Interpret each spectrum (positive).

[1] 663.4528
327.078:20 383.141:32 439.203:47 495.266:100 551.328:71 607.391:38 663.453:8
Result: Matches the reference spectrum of Tris(2,4-di-tert-butylphenyl)phosphate. Formula C42H63O4P, ion [M+H]+, structure CC(C)(C)c1ccc(OP(=O)(Oc2ccc(C(C)(C)C)cc2C(C)(C)C)Oc2ccc(C(C)(C)C)cc2C(C)(C)C)c(C(C)(C)C)c1. Compound class: Organic phosphoric acids and derivatives. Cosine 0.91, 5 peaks. RT = 12.4 min.
Fragment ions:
- m/z 383.141 C22H24O4P+
- m/z 439.203 C26H32O4P+
- m/z 495.266 C30H40O4P+
- m/z 551.328 C34H48O4P+
- m/z 607.391 C38H56O4P+
- m/z 663.453 precursor

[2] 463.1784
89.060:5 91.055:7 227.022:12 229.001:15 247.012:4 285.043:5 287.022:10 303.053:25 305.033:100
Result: No confident match or formula. RT = 10.7 min

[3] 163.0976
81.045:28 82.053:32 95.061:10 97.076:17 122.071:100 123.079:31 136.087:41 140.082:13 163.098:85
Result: The ion is C8H11N4+. RT = 11.2 min.
Fragment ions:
- m/z 81.045 C4H5N2+
- m/z 95.061 C5H7N2+
- m/z 97.076 C5H9N2+
- m/z 122.071 C6H8N3+
- m/z 123.079 C6H9N3+•
- m/z 136.087 C7H10N3+
- m/z 163.098 precursor

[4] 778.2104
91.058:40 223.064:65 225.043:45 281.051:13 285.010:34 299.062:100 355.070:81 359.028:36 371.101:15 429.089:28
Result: Unknown. RT = 11.5 min

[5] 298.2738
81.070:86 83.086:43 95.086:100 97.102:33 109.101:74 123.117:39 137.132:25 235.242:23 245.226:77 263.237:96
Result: The ion is C18H36NO2+. Likely class: Fatty Acyls. RT = 10.7 min.
Fragment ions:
- m/z 81.070 C6H9+
- m/z 83.086 C6H11+
- m/z 95.086 C7H11+
- m/z 97.102 C7H13+
- m/z 109.101 C8H13+
- m/z 123.117 C9H15+
- m/z 137.132 C10H17+
- m/z 235.242 C17H31+
- m/z 245.226 C18H29+
- m/z 263.237 C18H31O+

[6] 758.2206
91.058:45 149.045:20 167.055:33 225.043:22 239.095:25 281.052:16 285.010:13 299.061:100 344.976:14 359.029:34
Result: No annotation. RT = 11.8 min

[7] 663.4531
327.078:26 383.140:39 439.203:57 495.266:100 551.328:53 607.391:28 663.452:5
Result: [M+H]+, C42H63O4P, CC(C)(C)c1ccc(OP(=O)(Oc2ccc(C(C)(C)C)cc2C(C)(C)C)Oc2ccc(C(C)(C)C)cc2C(C)(C)C)c(C(C)(C)C)c1, Tris(2,4-di-tert-butylphenyl)phosphate [level 2]. Class: Organic acids and derivatives / Organic phosphoric acids and derivatives. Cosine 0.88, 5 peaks. RT = 12.4 min.
Fragment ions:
- m/z 383.140 C22H24O4P+
- m/z 439.203 C26H32O4P+
- m/z 495.266 C30H40O4P+
- m/z 551.328 C34H48O4P+
- m/z 607.391 C38H56O4P+
- m/z 663.452 precursor

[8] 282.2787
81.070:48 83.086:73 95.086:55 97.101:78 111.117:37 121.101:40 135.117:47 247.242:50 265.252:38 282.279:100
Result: The ion is C18H36NO+. Likely class: Fatty Acyls. RT = 11.2 min.
Fragment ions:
- m/z 81.070 C6H9+
- m/z 83.086 C6H11+
- m/z 95.086 C7H11+
- m/z 97.101 C7H13+
- m/z 111.117 C8H15+
- m/z 121.101 C9H13+
- m/z 135.117 C10H15+
- m/z 247.242 C18H31+
- m/z 265.252 C18H33O+
- m/z 282.279 precursor

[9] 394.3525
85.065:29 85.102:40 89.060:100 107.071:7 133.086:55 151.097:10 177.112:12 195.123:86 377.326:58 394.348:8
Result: C21H48NO5+; most likely C21H44O5 as [M+NH4]+. No structure assigned. Likely class: Organooxygen compounds. RT = 10.8 min.
Candidates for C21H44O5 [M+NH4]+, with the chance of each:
- 2-[2-[2-(2-tridecoxyethoxy)ethoxy]ethoxy]ethanol, CCCCCCCCCCCCCOCCOCCOCCOCCO 0.39
- 2-[2-[2-[2-(11-methyldodecoxy)ethoxy]ethoxy]ethoxy]ethanol, CC(C)CCCCCCCCCCOCCOCCOCCOCCO 0.11
- CCCCCCCCCC(C)CCOCCOCCOCCOCCO (in silico) 0.03
- none of these 0.47
Fragment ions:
- m/z 85.065 C5H9O+
- m/z 85.102 C6H13+
- m/z 107.071 C4H11O3+
- m/z 151.097 C6H15O4+
- m/z 195.123 C8H19O5+
- m/z 377.326 C21H45O5+

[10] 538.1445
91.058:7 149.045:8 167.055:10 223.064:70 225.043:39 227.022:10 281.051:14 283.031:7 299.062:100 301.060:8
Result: Unknown. RT = 11.7 min

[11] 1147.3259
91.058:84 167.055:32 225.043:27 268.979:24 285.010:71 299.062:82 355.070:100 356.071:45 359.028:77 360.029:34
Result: Unassigned. RT = 11.8 min

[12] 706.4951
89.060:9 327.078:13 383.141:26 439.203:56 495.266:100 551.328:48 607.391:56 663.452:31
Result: Unknown. RT = 12.4 min

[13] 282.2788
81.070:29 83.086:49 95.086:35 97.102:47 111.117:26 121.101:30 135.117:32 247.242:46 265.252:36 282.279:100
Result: Lipid FA 18:1 amide (C18H35NO, [M+H]+), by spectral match. Class: fatty acid amide. RT = 11.4 min.
Fragment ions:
- m/z 81.070 C6H9+
- m/z 83.086 C6H11+
- m/z 95.086 C7H11+
- m/z 97.102 C7H13+
- m/z 111.117 C8H15+
- m/z 121.101 C9H13+
- m/z 135.117 C10H15+
- m/z 247.242 C18H31+
- m/z 265.252 C18H33O+
- m/z 282.279 precursor

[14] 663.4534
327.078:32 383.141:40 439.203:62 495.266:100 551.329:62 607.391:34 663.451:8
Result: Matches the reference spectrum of Tris(2,4-di-tert-butylphenyl)phosphate. Formula C42H63O4P, ion [M+H]+, structure CC(C)(C)c1ccc(OP(=O)(Oc2ccc(C(C)(C)C)cc2C(C)(C)C)Oc2ccc(C(C)(C)C)cc2C(C)(C)C)c(C(C)(C)C)c1. Class: Organic acids and derivatives > Organic phosphoric acids and derivatives. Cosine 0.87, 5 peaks. RT = 12.2 min.
Fragment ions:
- m/z 383.141 C22H24O4P+
- m/z 439.203 C26H32O4P+
- m/z 495.266 C30H40O4P+
- m/z 551.329 C34H48O4P+
- m/z 607.391 C38H56O4P+
- m/z 663.451 precursor

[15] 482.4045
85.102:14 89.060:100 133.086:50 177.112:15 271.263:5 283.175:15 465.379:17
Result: C25H56NO7+; most likely C25H52O7 as [M+NH4]+. No structure assigned. Likely class: Organooxygen compounds. RT = 11.1 min.
Candidates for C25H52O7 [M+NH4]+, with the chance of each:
- CCCCCCCCCCCCCOCCOCCOCCOCCOCCOCCO 0.30
- CC(C)CCCCCCCCCCOCCOCCOCCOCCOCCOCCO 0.09
- none of these 0.61
Fragment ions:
- m/z 85.102 C6H13+
- m/z 283.175 C12H27O7+
- m/z 465.379 C25H53O7+

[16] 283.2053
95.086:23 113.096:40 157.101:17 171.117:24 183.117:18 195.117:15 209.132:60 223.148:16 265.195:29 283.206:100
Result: The ion is C20H27O+. RT = 10.7 min.
Fragment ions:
- m/z 95.086 C7H11+
- m/z 113.096 C7H13O+
- m/z 157.101 C12H13+
- m/z 171.117 C13H15+
- m/z 183.117 C14H15+
- m/z 195.117 C15H15+
- m/z 209.132 C16H17+
- m/z 223.148 C17H19+
- m/z 265.195 C20H25+
- m/z 283.206 precursor

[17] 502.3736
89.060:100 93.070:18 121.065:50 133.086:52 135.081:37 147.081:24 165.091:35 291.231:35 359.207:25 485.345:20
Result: The ion is C27H52NO7+. Likely class: Benzene and substituted derivatives. RT = 10.8 min.
Fragment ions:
- m/z 93.070 C7H9+
- m/z 121.065 C8H9O+
- m/z 135.081 C9H11O+
- m/z 147.081 C10H11O+
- m/z 165.091 C10H13O2+
- m/z 359.207 C18H31O7+

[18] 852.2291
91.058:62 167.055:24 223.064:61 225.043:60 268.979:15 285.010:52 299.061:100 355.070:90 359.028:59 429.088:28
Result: No confident match or formula. RT = 11.9 min

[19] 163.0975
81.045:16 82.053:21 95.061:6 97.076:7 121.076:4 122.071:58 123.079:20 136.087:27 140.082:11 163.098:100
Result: The ion is C8H11N4+. RT = 11.5 min.
Fragment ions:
- m/z 81.045 C4H5N2+
- m/z 95.061 C5H7N2+
- m/z 97.076 C5H9N2+
- m/z 121.076 C7H9N2+
- m/z 122.071 C6H8N3+
- m/z 123.079 C6H9N3+•
- m/z 136.087 C7H10N3+
- m/z 163.098 precursor

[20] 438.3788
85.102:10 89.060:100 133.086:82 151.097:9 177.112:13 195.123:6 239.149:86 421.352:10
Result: C23H52NO6+; most likely C23H48O6 as [M+NH4]+. No structure assigned. Likely class: Organooxygen compounds. RT = 11.0 min.
Candidates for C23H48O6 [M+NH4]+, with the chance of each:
- 2-[2-[2-[2-(2-tridecoxyethoxy)ethoxy]ethoxy]ethoxy]ethanol, CCCCCCCCCCCCCOCCOCCOCCOCCOCCO 0.22
- CCCCCCCCCCCC(C)OCCOCCOCCOCCOCCO (in silico) 0.05
- none of these 0.73
Fragment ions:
- m/z 85.102 C6H13+
- m/z 151.097 C6H15O4+
- m/z 195.123 C8H19O5+
- m/z 239.149 C10H23O6+
- m/z 421.352 C23H49O6+

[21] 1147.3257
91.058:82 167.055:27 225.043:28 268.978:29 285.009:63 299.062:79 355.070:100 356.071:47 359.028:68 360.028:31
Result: Unknown. RT = 12.0 min

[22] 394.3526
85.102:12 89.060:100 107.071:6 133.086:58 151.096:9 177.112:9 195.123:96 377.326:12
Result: C21H48NO5+; most likely C21H44O5 as [M+NH4]+. No structure assigned. Likely class: Organooxygen compounds. RT = 11.0 min.
Candidates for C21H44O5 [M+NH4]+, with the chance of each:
- 2-[2-[2-(2-tridecoxyethoxy)ethoxy]ethoxy]ethanol, CCCCCCCCCCCCCOCCOCCOCCOCCO 0.13
- 2-[2-[2-(2-tridecan-7-yloxyethoxy)ethoxy]ethoxy]ethanol, CCCCCCC(CCCCCC)OCCOCCOCCOCCO 0.06
- CCCCCCCCCCCC(C)OCCOCCOCCOCCO (in silico) 0.04
- none of these 0.77
Fragment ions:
- m/z 85.102 C6H13+
- m/z 107.071 C4H11O3+
- m/z 151.096 C6H15O4+
- m/z 195.123 C8H19O5+
- m/z 377.326 C21H45O5+

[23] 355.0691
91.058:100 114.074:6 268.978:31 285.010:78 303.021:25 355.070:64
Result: Unknown. RT = 11.5 min

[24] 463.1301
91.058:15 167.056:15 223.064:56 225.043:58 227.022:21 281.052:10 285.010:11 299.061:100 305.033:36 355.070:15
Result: [M+H-2H2O]+ of C23H25F3N2O5S; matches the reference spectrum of CC1CN(c2ccc(OC(F)(F)F)cc2)CC(C)N1S(=O)(=O)c1cccc2c1CC(C(=O)O)C2. RT = 11.0 min.
Fragment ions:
- m/z 91.058 C4H11S+
- m/z 281.052 C16H7F2N2O+
- m/z 299.061 C16H13NO3S+•
- m/z 355.070 C19H10F3N2O2+

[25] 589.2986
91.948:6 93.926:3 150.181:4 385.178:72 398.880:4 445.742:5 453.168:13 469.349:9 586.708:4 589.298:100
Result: Unassigned. RT = 11.9 min

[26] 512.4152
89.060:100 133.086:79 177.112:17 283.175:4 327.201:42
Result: C26H58NO8+; most likely C26H54O8 as [M+NH4]+. No structure assigned. Likely class: Organooxygen compounds. RT = 10.6 min.
Candidates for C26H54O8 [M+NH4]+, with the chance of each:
- Dodecylheptaglycol, CCCCCCCCCCCCOCCOCCOCCOCCOCCOCCOCCO 0.30
- CCCCCCCCCCC(C)OCCOCCOCCOCCOCCOCCOCCO (in silico) 0.05
- none of these 0.65
Fragment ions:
- m/z 89.060 C4H9O2+
- m/z 133.086 C6H13O3+
- m/z 177.112 C8H17O4+
- m/z 283.175 C12H27O7+
- m/z 327.201 C14H31O8+

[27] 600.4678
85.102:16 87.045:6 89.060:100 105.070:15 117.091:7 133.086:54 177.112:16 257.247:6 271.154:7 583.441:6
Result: C30H66NO10+; most likely C30H62O10 as [M+NH4]+. No structure assigned. Likely class: Organooxygen compounds. RT = 10.8 min.
Candidates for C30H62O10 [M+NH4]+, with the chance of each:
- CCCCCCCCCCOCC(C)OCC(C)OCCOCCOCCOCCOCCOCCOCCO 0.51
- Polidocanol, CCCCCCCCCCCCOCCOCCOCCOCCOCCOCCOCCOCCOCCO 0.03
- none of these 0.46
Fragment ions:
- m/z 85.102 C6H13+
- m/z 87.045 C4H7O2+
- m/z 89.060 C4H9O2+
- m/z 105.070 C8H9+
- m/z 117.091 C6H13O2+
- m/z 133.086 C6H13O3+
- m/z 177.112 C8H17O4+
- m/z 257.247 C16H33O2+
- m/z 271.154 C14H23O5+
- m/z 583.441 C30H63O10+

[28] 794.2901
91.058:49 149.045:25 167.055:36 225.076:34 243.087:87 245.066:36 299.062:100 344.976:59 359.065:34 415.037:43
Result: Unassigned. RT = 11.7 min

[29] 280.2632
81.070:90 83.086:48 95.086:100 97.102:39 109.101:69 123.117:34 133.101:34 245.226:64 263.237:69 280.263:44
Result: The ion is C18H34NO+. Likely class: Fatty Acyls. RT = 10.9 min.
Fragment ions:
- m/z 81.070 C6H9+
- m/z 83.086 C6H11+
- m/z 95.086 C7H11+
- m/z 97.102 C7H13+
- m/z 109.101 C8H13+
- m/z 123.117 C9H15+
- m/z 133.101 C10H13+
- m/z 245.226 C18H29+
- m/z 263.237 C18H31O+
- m/z 280.263 precursor

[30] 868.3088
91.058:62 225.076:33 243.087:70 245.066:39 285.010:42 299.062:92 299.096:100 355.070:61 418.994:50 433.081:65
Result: Unknown. RT = 12.1 min

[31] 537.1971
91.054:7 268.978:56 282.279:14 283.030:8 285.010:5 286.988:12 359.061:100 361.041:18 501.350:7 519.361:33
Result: Not annotated. RT = 11.0 min

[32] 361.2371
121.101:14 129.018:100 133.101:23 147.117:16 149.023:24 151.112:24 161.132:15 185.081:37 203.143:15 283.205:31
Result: The ion is C22H33O4+. RT = 10.8 min.
Fragment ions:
- m/z 121.101 C9H13+
- m/z 129.018 C5H5O4+
- m/z 133.101 C10H13+
- m/z 147.117 C11H15+
- m/z 149.023 C8H5O3+
- m/z 151.112 C10H15O+
- m/z 161.132 C12H17+
- m/z 185.081 C9H13O4+
- m/z 203.143 C14H19O+
- m/z 283.205 C20H27O+

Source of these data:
Source given for the study: environmental samples
MS platform: Q Exactive
Preparation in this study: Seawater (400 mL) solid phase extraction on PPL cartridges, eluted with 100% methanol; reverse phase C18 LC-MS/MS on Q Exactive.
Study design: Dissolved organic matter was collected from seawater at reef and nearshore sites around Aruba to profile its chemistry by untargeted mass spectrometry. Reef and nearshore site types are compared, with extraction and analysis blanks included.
Run details: material: seawater dissolved organic matter; method: C18 reverse phase, Q Exactive; setting: nearshore; depth (m): 10; extract: solid phase extraction (PPL), methanol elution
Title: DOM samples from Aruba 2019
Keywords: dissolved organic matter
